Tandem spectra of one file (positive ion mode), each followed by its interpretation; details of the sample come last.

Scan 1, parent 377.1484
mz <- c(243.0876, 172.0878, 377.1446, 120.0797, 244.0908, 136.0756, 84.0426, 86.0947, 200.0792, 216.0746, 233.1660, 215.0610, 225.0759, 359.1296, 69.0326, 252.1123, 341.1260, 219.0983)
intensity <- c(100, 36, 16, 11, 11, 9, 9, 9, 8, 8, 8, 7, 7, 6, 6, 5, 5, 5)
C17H20N4O6, [M+H]+: Riboflavin or an isomer (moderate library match). Cc1cc2nc3c(=O)[nH]c(=O)nc-3n(CC(O)C(O)C(O)CO)c2cc1C. Compound class: Organoheterocyclic compounds / Pteridines and derivatives. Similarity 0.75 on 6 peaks. Observed at 2.8 min.
Peak formulas, by exact mass: 377.1446 = C17H21N4O6+ precursor; 243.0876 = C14H13NO3+•; 216.0746 = C11H10N3O2+; 172.0878 = C12H12O+•; 69.0326 = C4H5O+

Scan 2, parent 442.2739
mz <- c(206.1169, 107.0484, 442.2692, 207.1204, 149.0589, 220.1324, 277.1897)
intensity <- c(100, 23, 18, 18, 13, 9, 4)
Ion C25H36N3O4+, likely [M+H]+ of C25H35N3O4; structure open. Confidence 0.98. Observed at 3.1 min.
Peak formulas, by exact mass: 442.2692 = C25H36N3O4+ precursor; 220.1324 = C13H18NO2+; 206.1169 = C12H16NO2+; 149.0589 = C9H9O2+; 107.0484 = C7H7O+
Ranked candidates for C25H35N3O4 [M+H]+: O=C(CCc1ccccc1O)NCCCCNCCCNC(=O)CCc1ccccc1O (in silico), p=0.14; other, p=0.86

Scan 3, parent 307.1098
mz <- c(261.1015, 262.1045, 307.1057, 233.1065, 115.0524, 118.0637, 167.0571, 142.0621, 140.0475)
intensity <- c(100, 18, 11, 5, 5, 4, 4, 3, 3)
Ion C18H15N2O3+, likely [M+H]+ of C18H14N2O3; structure open. Confidence 0.92. Observed at 3.4 min.
Peak formulas, by exact mass: 307.1057 = C18H15N2O3+ precursor; 261.1015 = C17H13N2O+; 233.1065 = C16H13N2+; 118.0637 = C8H8N+

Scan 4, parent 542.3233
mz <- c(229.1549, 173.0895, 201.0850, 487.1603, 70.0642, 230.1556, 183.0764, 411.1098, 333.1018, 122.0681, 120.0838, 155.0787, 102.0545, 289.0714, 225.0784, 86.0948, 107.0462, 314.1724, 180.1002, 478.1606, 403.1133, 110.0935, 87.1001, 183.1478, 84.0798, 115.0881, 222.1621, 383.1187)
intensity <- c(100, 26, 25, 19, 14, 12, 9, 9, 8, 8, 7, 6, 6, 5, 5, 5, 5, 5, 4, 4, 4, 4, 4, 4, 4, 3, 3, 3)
Ion C25H44N5O8+, likely [M+H]+ of C25H43N5O8; structure open. Likely class: Polypeptides. Confidence 0.94. Observed at 3.4 min.
Peak formulas, by exact mass: 333.1018 = C11H17N4O8+; 229.1549 = C14H19N3+•; 201.0850 = C8H13N2O4+; 180.1002 = C10H14NO2+; 102.0545 = C4H8NO2+; 70.0642 = C4H8N+

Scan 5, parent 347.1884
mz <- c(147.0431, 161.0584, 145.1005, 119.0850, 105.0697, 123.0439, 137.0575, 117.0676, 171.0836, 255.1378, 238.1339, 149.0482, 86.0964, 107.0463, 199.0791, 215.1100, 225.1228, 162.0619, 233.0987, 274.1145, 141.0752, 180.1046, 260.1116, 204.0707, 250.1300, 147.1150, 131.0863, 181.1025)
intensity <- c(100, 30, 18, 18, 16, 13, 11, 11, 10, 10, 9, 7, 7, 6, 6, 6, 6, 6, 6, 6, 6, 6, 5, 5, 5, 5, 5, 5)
Composition C20H27O5+; not identified further. Confidence 0.98. Observed at 3.5 min.
Peak formulas, by exact mass: 161.0584 = C10H9O2+; 147.1150 = C11H15+; 147.0431 = C9H7O2+; 145.1005 = C11H13+; 123.0439 = C7H7O2+; 119.0850 = C9H11+; 105.0697 = C8H9+

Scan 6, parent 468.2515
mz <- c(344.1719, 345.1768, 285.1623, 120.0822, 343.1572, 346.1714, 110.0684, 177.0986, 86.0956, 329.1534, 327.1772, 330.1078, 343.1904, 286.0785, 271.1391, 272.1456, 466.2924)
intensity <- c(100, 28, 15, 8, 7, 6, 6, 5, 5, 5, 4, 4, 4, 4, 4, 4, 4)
Composition C26H34N3O5+; not identified further. Possibly formed in the source. Confidence 0.97. Observed at 3.9 min.
Peak formulas, by exact mass: 344.1719 = C19H24N2O4+•; 285.1623 = C22H21+; 86.0956 = C5H12N+

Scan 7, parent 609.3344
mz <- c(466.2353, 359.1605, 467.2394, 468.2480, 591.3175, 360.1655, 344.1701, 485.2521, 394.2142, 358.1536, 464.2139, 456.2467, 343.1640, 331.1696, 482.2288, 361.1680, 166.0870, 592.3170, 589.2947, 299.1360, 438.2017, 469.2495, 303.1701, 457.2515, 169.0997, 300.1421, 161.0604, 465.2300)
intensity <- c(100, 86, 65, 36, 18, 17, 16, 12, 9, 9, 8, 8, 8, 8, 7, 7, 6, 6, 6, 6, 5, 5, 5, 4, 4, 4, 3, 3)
Ion C33H45N4O7+, likely [M+H]+ of C33H44N4O7; structure open. Likely class: Tetrapyrroles and derivatives. Confidence 0.98. Observed at 3.9 min.
Peak formulas, by exact mass: 482.2288 = C31H32NO4+; 467.2394 = C28H35O6+; 466.2353 = C31H32NO3+; 464.2139 = C26H30N3O5+; 456.2467 = C25H34N3O5+; 358.1536 = C22H20N3O2+; 344.1701 = C19H24N2O4+•; 343.1640 = C19H23N2O4+; 299.1360 = C17H19N2O3+

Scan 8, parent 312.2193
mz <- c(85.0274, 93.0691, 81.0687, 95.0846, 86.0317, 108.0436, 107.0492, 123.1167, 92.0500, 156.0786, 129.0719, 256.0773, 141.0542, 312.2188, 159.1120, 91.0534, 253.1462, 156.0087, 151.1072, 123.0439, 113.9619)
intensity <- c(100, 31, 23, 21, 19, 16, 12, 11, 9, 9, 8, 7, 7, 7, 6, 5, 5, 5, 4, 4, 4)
Composition C17H30NO4+; not identified further. Confidence 1.00. Observed at 4.0 min.
Peak formulas, by exact mass: 141.0542 = C7H9O3+; 123.1167 = C9H15+; 123.0439 = C7H7O2+; 108.0436 = C6H6NO+; 107.0492 = C7H7O+; 95.0846 = C7H11+; 93.0691 = C7H9+; 91.0534 = C7H7+; 85.0274 = C4H5O2+; 81.0687 = C6H9+

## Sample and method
Sample origin: Homo sapiens
Instrument: maXis
Preparation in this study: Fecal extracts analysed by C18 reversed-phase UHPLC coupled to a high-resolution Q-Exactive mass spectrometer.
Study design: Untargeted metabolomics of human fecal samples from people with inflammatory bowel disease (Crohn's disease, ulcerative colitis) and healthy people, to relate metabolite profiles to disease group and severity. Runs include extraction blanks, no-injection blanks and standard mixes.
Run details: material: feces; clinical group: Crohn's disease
Study: IBD Severity Part 2 Human Samples
